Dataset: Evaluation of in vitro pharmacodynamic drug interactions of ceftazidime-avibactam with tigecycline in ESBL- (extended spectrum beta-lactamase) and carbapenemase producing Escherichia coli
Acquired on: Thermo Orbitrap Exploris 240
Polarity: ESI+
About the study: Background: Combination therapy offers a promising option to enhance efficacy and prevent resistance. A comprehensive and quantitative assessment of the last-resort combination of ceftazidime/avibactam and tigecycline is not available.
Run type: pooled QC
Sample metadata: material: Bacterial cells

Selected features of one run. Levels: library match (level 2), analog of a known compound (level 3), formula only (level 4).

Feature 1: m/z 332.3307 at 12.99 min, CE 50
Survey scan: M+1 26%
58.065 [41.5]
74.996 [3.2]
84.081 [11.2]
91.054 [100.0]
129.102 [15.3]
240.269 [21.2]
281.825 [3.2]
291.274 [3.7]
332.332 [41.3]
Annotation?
[M]+ of C23H42N: Benzyl-dimethyl-tetradecylammonium, CCCCCCCCCCCCCC[N+](C)(C)Cc1ccccc1, or an isomer much like it. Likely class: Benzene and substituted derivatives. (p = 0.97).
Peak assignments: 58.065 = C3H8N+; 84.081 = C5H10N+; 91.054 = C7H7+; 240.269 = C16H34N+ (loss of C7H8); 332.332 = C23H42N+ (precursor)
Candidates for C23H42N [M]+, with the chance of each: Benzyl-dimethyl-tetradecylammonium, CCCCCCCCCCCCCC[N+](C)(C)Cc1ccccc1: 97%; none of these: 3%

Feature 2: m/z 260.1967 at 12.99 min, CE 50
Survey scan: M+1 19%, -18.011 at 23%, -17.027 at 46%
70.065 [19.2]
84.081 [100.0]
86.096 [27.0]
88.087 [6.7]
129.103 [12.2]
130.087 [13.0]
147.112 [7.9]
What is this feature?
C12H26N3O3+; most likely C12H25N3O3 as [M+H]+. No structure assigned. (p = 0.98).
Peak assignments: 70.065 = C4H8N+; 84.081 = C5H10N+; 86.096 = C5H12N+; 88.087 = C3H10N3+; 129.103 = C6H13N2O+; 130.087 = C6H12NO2+; 147.112 = C6H15N2O2+

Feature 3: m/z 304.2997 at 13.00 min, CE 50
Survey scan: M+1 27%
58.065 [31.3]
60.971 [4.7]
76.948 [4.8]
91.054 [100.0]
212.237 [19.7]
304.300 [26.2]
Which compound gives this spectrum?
The ion is C21H38N+. Likely class: Benzene and substituted derivatives. (p = 1.00).
Peak assignments: 58.065 = C3H8N+; 91.054 = C7H7+; 212.237 = C14H30N+ (loss of C7H8); 304.300 = C21H38N+ (precursor)

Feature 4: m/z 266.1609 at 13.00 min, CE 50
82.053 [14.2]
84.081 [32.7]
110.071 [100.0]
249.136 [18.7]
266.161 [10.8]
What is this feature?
The ion is C12H20N5O2+. Another ion of the same compound would help confirm this. (p = 0.95).
Peak assignments: 84.081 = C5H10N+; 110.071 = C5H8N3+; 266.161 = C12H20N5O2+ (precursor)

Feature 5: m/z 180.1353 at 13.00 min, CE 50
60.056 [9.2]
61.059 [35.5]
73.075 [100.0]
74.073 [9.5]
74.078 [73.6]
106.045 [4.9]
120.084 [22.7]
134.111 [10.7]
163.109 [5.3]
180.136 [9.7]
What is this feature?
Not annotated.

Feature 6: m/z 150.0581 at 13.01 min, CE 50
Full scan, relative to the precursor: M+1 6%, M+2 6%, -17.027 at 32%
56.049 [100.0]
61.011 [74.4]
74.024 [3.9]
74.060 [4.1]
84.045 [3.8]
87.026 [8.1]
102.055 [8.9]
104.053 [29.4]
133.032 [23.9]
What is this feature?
[M+H]+, C5H11NO2S, CSCCC(N)C(=O)O, Methionine [level 2] No standard was run, so an isomer is possible. Class: Organic acids and derivatives / Carboxylic acids and derivatives.
Peak assignments: 56.049 = C3H6N+ (loss of C2H6O2S); 61.011 = C2H5S+ (loss of C3H7NO2); 74.024 = C2H4NO2+ (loss of C3H8S); 74.060 = C3H8NO+ (loss of C2H4OS); 84.045 = C4H6NO+ (loss of CH6OS); 87.026 = C4H7S+ (loss of CH5NO2); 102.055 = C4H8NO2+ (loss of CH4S); 104.053 = C4H10NS+ (loss of CH2O2); 133.032 = C5H9O2S+ (loss of NH3)

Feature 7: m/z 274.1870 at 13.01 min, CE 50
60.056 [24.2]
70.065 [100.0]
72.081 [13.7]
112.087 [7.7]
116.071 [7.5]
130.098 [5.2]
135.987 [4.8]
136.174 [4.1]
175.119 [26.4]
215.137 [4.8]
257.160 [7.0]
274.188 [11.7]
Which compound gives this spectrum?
C11H24N5O3+; most likely C11H23N5O3 as [M+H]+. No structure assigned. Likely class: Carboxylic acids and derivatives. (p = 0.98).
Peak assignments: 70.065 = C4H8N+; 72.081 = C4H10N+; 112.087 = C5H10N3+; 116.071 = C5H10NO2+; 130.098 = C5H12N3O+; 175.119 = C6H15N4O2+ (loss of C5H9NO); 257.160 = C11H21N4O3+ (loss of NH3); 274.188 = C11H24N5O3+ (precursor)
Candidates for C11H23N5O3 [M+H]+, with the chance of each: Arg-Val, CC(C)C(NC(=O)C(N)CCCNC(=N)N)C(=O)O: 10%; none of these: 90%

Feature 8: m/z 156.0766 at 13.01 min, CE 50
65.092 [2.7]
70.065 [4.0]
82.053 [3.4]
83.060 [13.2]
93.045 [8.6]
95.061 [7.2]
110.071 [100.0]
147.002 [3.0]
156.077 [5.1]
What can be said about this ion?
Level 2: histidine | C6H9N3O2 | [M+H]+ | NC(Cc1cnc[nH]1)C(=O)O. Compound class: Carboxylic acids and derivatives.
Peak assignments: 83.060 = C4H7N2+ from *Cc1cnc[nH]1; 93.045 = C5H5N2+ (loss of CH5NO2); 95.061 = C5H7N2+ (loss of CH3NO2); 110.071 = C5H8N3+ histidine immonium; 156.077 = C6H10N3O2+ (precursor)

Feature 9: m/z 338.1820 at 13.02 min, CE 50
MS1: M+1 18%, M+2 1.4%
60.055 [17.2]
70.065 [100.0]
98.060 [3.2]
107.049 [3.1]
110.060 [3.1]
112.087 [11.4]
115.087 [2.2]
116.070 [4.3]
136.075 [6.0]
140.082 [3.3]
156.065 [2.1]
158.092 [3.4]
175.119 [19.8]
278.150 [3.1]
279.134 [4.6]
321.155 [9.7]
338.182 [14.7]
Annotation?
The ion is C15H24N5O4+. Likely class: Carboxylic acids and derivatives. (p = 1.00).
Peak assignments: 70.065 = C4H8N+; 112.087 = C5H10N3+; 116.070 = C5H10NO2+; 136.075 = C8H10NO+; 175.119 = C6H15N4O2+; 279.134 = C14H19N2O4+ (loss of CH5N3); 321.155 = C15H21N4O4+ (loss of NH3); 338.182 = C15H24N5O4+ (precursor)

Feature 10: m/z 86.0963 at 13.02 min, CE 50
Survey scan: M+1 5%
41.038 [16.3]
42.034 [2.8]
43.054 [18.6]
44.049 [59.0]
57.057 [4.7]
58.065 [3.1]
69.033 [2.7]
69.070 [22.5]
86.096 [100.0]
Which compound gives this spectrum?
The ion is C5H12N+. Possibly formed in the source. (p = 1.00).
Peak assignments: 41.038 = C3H5+ (loss of C2H7N); 42.034 = C2H4N+ (loss of C3H8); 43.054 = C3H7+ (loss of C2H5N); 44.049 = C2H6N+ (loss of C3H6); 58.065 = C3H8N+ (loss of C2H4); 69.070 = C5H9+ (loss of NH3); 86.096 = C5H12N+ (precursor)

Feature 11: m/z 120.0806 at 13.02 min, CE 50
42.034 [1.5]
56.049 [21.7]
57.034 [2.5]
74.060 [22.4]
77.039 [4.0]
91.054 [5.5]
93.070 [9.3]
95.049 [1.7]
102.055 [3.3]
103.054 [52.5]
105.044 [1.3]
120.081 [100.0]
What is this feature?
The ion is C8H10N+. Possibly formed in the source. (p = 1.00).
Peak assignments: 56.049 = C3H6N+ (loss of C5H4); 77.039 = C6H5+ (loss of C2H5N); 91.054 = C7H7+ (loss of CH3N); 93.070 = C7H9+ (loss of HCN); 103.054 = C8H7+ (loss of NH3); 120.081 = C8H10N+ (precursor)

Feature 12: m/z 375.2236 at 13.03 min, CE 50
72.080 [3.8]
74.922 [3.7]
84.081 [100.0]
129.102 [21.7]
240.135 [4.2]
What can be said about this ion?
C16H31N4O6+; most likely C16H30N4O6 as [M+H]+. No structure assigned. (p = 1.00).
Peak assignments: 84.081 = C5H10N+; 129.102 = C6H13N2O+; 240.135 = C11H18N3O3+
Candidates for C16H30N4O6 [M+H]+, with the chance of each: Lys-Glu-Val, CC(C)C(NC(=O)C(CCC(=O)O)NC(=O)C(N)CCCCN)C(=O)O: 49%; Glu-Lys-Val, CC(C)C(NC(=O)C(CCCCN)NC(=O)C(N)CCC(=O)O)C(=O)O: 4%; none of these: 47%

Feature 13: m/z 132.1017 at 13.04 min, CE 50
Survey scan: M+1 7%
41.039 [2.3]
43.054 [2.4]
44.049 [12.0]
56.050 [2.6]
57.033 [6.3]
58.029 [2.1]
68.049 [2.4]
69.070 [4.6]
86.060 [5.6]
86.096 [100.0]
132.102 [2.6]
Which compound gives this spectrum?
[M+H]+ of C6H13NO2. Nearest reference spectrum Leucine, CC(C)CC(N)C(=O)O; the fit is partial, so an isomer is as likely. Ambiguous: Norleucine (CCCCC(N)C(=O)O) fits too. (Carboxylic acids and derivatives).
Peak assignments: 41.039 = C3H5+ (loss of C3H9NO2); 43.054 = C3H7+ (loss of C3H7NO2); 44.049 = C2H6N+ (loss of C4H8O2); 69.070 = C5H9+ (loss of CH5NO2); 86.096 = C5H12N+ (loss of CH2O2); 132.102 = C6H14NO2+ (precursor)

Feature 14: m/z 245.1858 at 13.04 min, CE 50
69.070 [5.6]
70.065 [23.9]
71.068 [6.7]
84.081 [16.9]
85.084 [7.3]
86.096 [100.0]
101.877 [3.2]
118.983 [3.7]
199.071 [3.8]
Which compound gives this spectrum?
C12H25N2O3+; most likely C12H24N2O3 as [M+H]+. No structure assigned. (p = 0.96).
Peak assignments: 69.070 = C5H9+; 70.065 = C4H8N+; 84.081 = C5H10N+; 86.096 = C5H12N+

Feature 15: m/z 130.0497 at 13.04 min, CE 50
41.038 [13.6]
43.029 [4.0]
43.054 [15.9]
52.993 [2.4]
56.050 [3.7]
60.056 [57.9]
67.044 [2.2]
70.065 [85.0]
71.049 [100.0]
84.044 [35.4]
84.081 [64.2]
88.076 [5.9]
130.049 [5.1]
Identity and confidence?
The ion is C5H8NO3+. Likely class: Carboxylic acids and derivatives. (p = 1.00).
Peak assignments: 41.038 = C3H5+ (loss of C2H3NO3); 43.054 = C3H7+ (loss of C2HNO3); 71.049 = C4H7O+ (loss of CHNO2); 84.044 = C4H6NO+ (loss of CH2O2); 130.049 = C5H8NO3+ (precursor)
Candidates, with the chance of each: Pyroglutamic acid, O=C1CCC(C(=O)O)N1 as [M+H]+: 41%; glutamic acid, NC(CCC(=O)O)C(=O)O as [M+H-H2O]+: 13%; 4-Oxoproline, O=C1CNC(C(=O)O)C1 as [M+H]+: 5%; none of these: 41%

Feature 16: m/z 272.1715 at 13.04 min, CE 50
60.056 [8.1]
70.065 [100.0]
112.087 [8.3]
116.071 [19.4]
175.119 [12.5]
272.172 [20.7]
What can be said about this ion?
C11H22N5O3+; most likely C11H21N5O3 as [M+H]+. No structure assigned. Likely class: Carboxylic acids and derivatives. (p = 0.99).
Peak assignments: 70.065 = C4H8N+; 112.087 = C5H10N3+; 116.071 = C5H10NO2+; 175.119 = C6H15N4O2+ (loss of C5H7NO); 272.172 = C11H22N5O3+ (precursor)
Candidates for C11H21N5O3 [M+H]+, with the chance of each: NC(N)=NCCCC(N)C(=O)N1CCCC1C(=O)O: 40%; Prolylarginine, N=C(N)NCCCC(NC(=O)C1CCCN1)C(=O)O: 7%; none of these: 53%

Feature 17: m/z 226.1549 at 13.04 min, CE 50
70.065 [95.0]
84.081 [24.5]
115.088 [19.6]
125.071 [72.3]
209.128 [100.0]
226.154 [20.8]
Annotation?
C11H20N3O2+; most likely C11H19N3O2 as [M+H]+. No structure assigned. Likely class: Carboxylic acids and derivatives. (p = 0.81).
Peak assignments: 70.065 = C4H8N+; 84.081 = C5H10N+; 125.071 = C6H9N2O+; 209.128 = C11H17N2O2+ (loss of NH3); 226.154 = C11H20N3O2+ (precursor)
Candidates for C11H19N3O2 [M+H]+, with the chance of each: NCCCCC1NC(=O)C2CCCN2C1=O: 30%; none of these: 70%

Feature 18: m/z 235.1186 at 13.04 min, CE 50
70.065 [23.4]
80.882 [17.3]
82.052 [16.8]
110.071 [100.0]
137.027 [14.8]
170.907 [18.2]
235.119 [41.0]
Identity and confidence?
[M+H]+ of C11H14N4O2: Cyclo(his-pro), O=C1C(Cc2cnc[nH]2)N=C(O)C2CCCN12, or an isomer much like it. (p = 0.90).
Peak assignments: 70.065 = C4H8N+; 110.071 = C5H8N3+; 235.119 = C11H15N4O2+ (precursor)
Candidates for C11H14N4O2 [M+H]+, with the chance of each: Cyclo(his-pro), O=C1C(Cc2cnc[nH]2)N=C(O)C2CCCN12: 46%; none of these: 54%

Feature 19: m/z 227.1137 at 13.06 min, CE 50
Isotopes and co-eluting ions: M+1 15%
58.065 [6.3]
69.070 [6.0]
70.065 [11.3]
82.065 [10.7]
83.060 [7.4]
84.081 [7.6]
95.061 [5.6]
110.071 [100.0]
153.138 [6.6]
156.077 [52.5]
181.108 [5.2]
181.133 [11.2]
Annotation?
C9H15N4O3+; most likely C9H14N4O3 as [M+H]+. No structure assigned. Likely class: Carboxylic acids and derivatives. (p = 0.99).
Peak assignments: 58.065 = C3H8N+; 69.070 = C5H9+; 70.065 = C4H8N+; 82.065 = C5H8N+; 83.060 = C4H7N2+; 84.081 = C5H10N+; 95.061 = C5H7N2+; 110.071 = C5H8N3+; 156.077 = C6H10N3O2+ (loss of C3H5NO); 181.108 = C8H13N4O+ (loss of CH2O2)
Candidates for C9H14N4O3 [M+H]+, with the chance of each: Alanylhistidine, CC(N)C(=O)NC(Cc1cnc[nH]1)C(=O)O: 45%; Carnosine, NCCC(=O)NC(Cc1cnc[nH]1)C(=O)O: 4%; none of these: 51%

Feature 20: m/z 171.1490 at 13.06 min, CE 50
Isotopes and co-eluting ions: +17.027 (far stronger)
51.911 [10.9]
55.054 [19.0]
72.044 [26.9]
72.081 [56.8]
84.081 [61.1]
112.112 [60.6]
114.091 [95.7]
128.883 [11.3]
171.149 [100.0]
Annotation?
C9H19N2O+; most likely C9H18N2O as [M+H]+. No structure assigned. (p = 0.97).
Peak assignments: 55.054 = C4H7+; 72.044 = C3H6NO+ (loss of C6H13N); 72.081 = C4H10N+ (loss of C5H9NO); 84.081 = C5H10N+ (loss of C4H9NO); 112.112 = C7H14N+ (loss of C2H5NO); 114.091 = C6H12NO+ (loss of C3H7N); 171.149 = C9H19N2O+ (precursor)

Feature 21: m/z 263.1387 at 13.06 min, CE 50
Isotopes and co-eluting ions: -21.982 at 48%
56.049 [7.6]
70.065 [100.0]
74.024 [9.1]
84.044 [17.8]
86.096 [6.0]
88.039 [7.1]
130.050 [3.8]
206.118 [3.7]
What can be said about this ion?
The ion is C14H19N2O3+. (p = 0.99).
Peak assignments: 56.049 = C3H6N+; 70.065 = C4H8N+; 74.024 = C2H4NO2+; 84.044 = C4H6NO+; 86.096 = C5H12N+; 88.039 = C3H6NO2+

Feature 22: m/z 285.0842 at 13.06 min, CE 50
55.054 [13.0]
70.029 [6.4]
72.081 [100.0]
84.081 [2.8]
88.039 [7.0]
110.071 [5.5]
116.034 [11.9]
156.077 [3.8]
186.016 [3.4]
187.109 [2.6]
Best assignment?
C8H18N2O7P+; most likely C8H17N2O7P as [M+H]+. No structure assigned. (p = 0.97).
Peak assignments: 55.054 = C4H7+; 70.029 = C3H4NO+; 72.081 = C4H10N+; 88.039 = C3H6NO2+; 116.034 = C4H6NO3+
Candidates for C8H17N2O7P [M+H]+, with the chance of each: CC(C)C(N)C(=O)NC(COP(=O)(O)O)C(=O)O (in silico): 22%; none of these: 78%

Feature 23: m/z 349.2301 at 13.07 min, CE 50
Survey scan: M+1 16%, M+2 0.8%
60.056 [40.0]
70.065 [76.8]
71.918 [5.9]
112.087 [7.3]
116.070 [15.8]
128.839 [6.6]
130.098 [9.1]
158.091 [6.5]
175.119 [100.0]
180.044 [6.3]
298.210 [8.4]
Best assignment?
The ion is C12H29N8O4+. Likely class: Carboxylic acids and derivatives. (p = 0.99).
Peak assignments: 70.065 = C4H8N+; 112.087 = C5H10N3+; 116.070 = C5H10NO2+; 130.098 = C5H12N3O+; 158.091 = C6H12N3O2+; 175.119 = C6H15N4O2+

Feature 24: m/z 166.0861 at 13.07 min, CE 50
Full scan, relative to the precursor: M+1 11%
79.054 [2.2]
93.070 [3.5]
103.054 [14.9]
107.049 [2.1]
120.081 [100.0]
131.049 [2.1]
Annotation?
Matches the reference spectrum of Phenylalanine. Formula C9H11NO2, ion [M+H]+, structure NC(Cc1ccccc1)C(=O)O.
Peak assignments: 79.054 = C6H7+ (loss of C3H5NO2); 93.070 = C7H9+ (loss of C2H3NO2); 103.054 = C8H7+ (loss of CH5NO2); 107.049 = C7H7O+ (loss of C2H5NO); 120.081 = C8H10N+ (loss of CH2O2); 131.049 = C9H7O+ (loss of H2O + NH3)

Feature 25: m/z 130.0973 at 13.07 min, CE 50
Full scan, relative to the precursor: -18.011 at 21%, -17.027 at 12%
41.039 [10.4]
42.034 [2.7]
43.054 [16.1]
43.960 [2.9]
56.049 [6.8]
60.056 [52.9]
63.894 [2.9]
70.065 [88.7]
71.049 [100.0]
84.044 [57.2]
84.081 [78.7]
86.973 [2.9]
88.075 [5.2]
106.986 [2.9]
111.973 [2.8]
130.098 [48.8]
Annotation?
The ion is C5H12N3O+. Possibly formed in the source. (p = 0.98).
Peak assignments: 41.039 = C3H5+ (loss of C2H7N3O); 43.054 = C3H7+ (loss of C2H5N3O); 56.049 = C3H6N+ (loss of C2H6N2O); 70.065 = C4H8N+ (loss of CH4N2O); 71.049 = C4H7O+ (loss of CH5N3); 84.044 = C4H6NO+ (loss of CH6N2); 88.075 = C4H10NO+ (loss of CH2N2); 130.098 = C5H12N3O+ (precursor)

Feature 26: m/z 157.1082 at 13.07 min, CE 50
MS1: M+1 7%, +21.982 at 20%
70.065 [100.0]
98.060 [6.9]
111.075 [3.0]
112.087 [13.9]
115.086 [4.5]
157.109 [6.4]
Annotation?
The ion is C6H13N4O+. Likely class: Carboxylic acids and derivatives. (p = 1.00).
Peak assignments: 70.065 = C4H8N+ (loss of C2H5N3O); 98.060 = C5H8NO+ (loss of CH5N3); 112.087 = C5H10N3+ (loss of CH3NO); 115.086 = C5H11N2O+ (loss of CH2N2); 157.109 = C6H13N4O+ (precursor)
Candidates, with the chance of each: Arginine, NC(N)=NCCCC(N)C(=O)O as [M+H-H2O]+: 30%; 1-carbamimidoylpyrrolidine-2-carboxamide, N=C(N)N1CCCC1C(N)=O as [M+H]+: 8%; 2-(2-oxopiperidin-3-yl)guanidine, NC(N)=NC1CCCNC1=O as [M+H]+: 6%; 3-amino-2-oxopiperidine-1-carboximidamide, N=C(N)N1CCCC(N)C1=O as [M+H]+: 5%; none of these: 51%

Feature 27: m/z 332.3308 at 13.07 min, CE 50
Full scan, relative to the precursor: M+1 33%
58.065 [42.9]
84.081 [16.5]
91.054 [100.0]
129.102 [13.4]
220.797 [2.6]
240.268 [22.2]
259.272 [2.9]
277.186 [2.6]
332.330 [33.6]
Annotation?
The ion is C23H42N+. Likely class: Benzene and substituted derivatives. (p = 1.00).
Peak assignments: 58.065 = C3H8N+; 84.081 = C5H10N+; 91.054 = C7H7+; 240.268 = C16H34N+ (loss of C7H8); 332.330 = C23H42N+ (precursor)

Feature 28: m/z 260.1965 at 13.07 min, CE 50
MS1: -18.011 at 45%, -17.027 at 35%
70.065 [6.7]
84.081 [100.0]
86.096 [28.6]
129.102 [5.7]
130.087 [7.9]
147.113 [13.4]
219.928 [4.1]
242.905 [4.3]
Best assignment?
C12H26N3O3+; most likely C12H25N3O3 as [M+H]+. No structure assigned. Likely class: Carboxylic acids and derivatives. (p = 0.98).
Peak assignments: 70.065 = C4H8N+; 84.081 = C5H10N+; 86.096 = C5H12N+; 129.102 = C6H13N2O+; 130.087 = C6H12NO2+; 147.113 = C6H15N2O2+

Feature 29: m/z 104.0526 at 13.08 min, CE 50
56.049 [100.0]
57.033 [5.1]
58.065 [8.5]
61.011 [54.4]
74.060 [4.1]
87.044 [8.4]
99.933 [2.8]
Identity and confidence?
The ion is C4H10NS+. Possibly formed in the source. (p = 1.00).
Peak assignments: 56.049 = C3H6N+ (loss of CH4S); 58.065 = C3H8N+ (loss of CH2S); 61.011 = C2H5S+ (loss of C2H5N)
